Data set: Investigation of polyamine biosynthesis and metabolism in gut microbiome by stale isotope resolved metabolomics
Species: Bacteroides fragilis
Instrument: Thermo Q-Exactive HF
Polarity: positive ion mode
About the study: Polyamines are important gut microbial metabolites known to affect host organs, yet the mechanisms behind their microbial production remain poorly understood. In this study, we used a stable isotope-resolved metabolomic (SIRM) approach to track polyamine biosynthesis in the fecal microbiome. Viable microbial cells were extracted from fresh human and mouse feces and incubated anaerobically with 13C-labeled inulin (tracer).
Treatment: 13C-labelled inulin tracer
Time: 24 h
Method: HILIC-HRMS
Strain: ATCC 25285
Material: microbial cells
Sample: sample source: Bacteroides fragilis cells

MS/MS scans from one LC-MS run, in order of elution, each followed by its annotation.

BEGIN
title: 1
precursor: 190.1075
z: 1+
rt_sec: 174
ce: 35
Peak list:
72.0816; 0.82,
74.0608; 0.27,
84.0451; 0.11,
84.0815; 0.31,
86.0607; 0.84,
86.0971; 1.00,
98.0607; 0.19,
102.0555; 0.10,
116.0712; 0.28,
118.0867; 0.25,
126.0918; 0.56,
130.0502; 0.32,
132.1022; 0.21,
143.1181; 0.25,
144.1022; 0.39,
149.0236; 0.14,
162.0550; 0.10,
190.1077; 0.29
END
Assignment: Ion formula C8H16NO4+; adduct and structure open. Likely class: Carboxylic acids and derivatives.

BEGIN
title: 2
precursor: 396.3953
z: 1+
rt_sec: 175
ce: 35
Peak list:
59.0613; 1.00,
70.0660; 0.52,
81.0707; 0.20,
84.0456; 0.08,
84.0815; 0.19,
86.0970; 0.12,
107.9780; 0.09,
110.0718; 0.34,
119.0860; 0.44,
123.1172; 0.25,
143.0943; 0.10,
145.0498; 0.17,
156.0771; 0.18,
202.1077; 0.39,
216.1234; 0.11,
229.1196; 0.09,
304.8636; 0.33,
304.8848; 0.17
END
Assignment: Ion formula C24H50N3O+; adduct and structure open. This ion alone may not settle the call.

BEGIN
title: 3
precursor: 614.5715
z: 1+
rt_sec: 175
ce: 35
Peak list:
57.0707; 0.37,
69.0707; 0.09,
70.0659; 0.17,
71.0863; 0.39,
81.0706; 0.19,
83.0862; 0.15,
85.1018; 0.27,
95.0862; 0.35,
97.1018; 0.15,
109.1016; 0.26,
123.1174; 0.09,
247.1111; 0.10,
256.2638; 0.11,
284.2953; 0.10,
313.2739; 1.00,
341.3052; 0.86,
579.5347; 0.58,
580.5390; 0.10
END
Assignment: Ion formula C37H76NO5+; adduct and structure open. Likely class: Glycerolipids.

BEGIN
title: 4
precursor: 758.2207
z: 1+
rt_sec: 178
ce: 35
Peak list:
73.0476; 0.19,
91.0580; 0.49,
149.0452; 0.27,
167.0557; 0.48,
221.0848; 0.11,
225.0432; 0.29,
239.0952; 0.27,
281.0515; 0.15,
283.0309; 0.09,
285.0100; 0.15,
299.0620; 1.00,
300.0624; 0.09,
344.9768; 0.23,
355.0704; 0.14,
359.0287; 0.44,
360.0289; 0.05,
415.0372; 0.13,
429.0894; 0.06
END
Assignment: Unassigned.

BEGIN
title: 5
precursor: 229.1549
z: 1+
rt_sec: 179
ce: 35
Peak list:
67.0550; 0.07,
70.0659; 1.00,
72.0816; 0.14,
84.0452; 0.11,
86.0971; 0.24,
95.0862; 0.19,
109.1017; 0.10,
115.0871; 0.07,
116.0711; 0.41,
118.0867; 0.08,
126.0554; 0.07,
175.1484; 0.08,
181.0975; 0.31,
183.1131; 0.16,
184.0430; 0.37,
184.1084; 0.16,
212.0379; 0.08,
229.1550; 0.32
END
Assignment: C11H21N2O3+; most likely C11H20N2O3 as [M+H]+. No structure assigned. Likely class: Carboxylic acids and derivatives.
Candidates for C11H20N2O3 [M+H]+, with the chance of each: Pro-ile, CCC(C)C(NC(=O)C1CCCN1)C(=O)O 0.16 | other 0.84

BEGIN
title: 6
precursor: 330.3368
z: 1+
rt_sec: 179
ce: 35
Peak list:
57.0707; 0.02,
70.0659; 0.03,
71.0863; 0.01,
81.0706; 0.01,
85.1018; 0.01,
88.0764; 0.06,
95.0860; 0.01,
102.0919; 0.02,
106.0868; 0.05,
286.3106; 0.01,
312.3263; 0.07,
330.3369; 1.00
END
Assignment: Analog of Lauryldiethanolamine (CCCCCCCCCCCCN(CCO)CCO); mass difference +56.0626, +C4H8. Ion C20H44NO2+, neutral C20H43NO2. Most simply C4H8 more (longer chain), position undetermined. The link is tentative.

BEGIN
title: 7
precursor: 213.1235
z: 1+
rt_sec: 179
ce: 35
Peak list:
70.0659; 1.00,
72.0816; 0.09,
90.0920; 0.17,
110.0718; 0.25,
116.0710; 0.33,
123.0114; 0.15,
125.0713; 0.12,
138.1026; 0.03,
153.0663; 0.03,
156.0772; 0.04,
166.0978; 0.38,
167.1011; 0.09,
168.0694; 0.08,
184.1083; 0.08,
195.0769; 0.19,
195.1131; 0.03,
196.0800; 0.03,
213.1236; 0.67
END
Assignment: C10H17N2O3+; most likely C10H16N2O3 as [M+H]+. No structure assigned. Likely class: Carboxylic acids and derivatives.
Candidates for C10H16N2O3 [M+H]+, with the chance of each: Pro-Pro, O=C(O)C1CCCN1C(=O)C1CCCN1 0.44 | other 0.56

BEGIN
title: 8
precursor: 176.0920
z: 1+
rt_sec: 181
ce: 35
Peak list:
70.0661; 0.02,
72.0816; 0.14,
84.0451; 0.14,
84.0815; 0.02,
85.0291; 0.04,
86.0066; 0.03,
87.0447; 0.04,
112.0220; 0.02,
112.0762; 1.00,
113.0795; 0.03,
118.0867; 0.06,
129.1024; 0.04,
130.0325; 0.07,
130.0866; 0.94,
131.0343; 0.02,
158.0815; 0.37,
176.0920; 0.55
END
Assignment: Ion formula C7H14NO4+; adduct and structure open. Likely class: Carboxylic acids and derivatives.

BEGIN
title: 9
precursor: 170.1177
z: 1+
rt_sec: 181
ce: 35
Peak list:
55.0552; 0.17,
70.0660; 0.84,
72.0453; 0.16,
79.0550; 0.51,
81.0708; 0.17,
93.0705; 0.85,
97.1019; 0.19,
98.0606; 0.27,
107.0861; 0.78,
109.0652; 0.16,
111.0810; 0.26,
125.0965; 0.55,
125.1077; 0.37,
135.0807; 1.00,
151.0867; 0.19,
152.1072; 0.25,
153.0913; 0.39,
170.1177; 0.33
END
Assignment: Ion formula C9H16NO2+; adduct and structure open.

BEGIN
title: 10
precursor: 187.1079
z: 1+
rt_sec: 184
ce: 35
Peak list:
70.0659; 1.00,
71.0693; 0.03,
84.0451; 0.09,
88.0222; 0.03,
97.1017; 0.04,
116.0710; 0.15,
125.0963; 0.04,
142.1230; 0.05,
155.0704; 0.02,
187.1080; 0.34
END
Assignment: Ion formula C8H15N2O3+; adduct and structure open. Likely class: Carboxylic acids and derivatives.

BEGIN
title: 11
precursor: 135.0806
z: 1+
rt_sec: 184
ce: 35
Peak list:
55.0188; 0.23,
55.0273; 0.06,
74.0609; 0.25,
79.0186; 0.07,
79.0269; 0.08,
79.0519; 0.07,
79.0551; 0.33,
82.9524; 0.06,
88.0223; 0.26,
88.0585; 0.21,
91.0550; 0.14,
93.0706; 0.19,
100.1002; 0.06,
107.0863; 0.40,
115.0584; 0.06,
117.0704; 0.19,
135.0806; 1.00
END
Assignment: Ion formula C9H11O+; adduct and structure open.

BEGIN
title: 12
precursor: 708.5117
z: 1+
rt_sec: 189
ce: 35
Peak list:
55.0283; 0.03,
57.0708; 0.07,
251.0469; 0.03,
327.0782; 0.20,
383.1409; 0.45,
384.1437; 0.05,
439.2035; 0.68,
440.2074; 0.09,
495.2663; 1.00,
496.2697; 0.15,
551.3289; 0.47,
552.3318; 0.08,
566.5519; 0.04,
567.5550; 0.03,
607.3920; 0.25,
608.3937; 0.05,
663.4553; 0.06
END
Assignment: No confident match or formula.
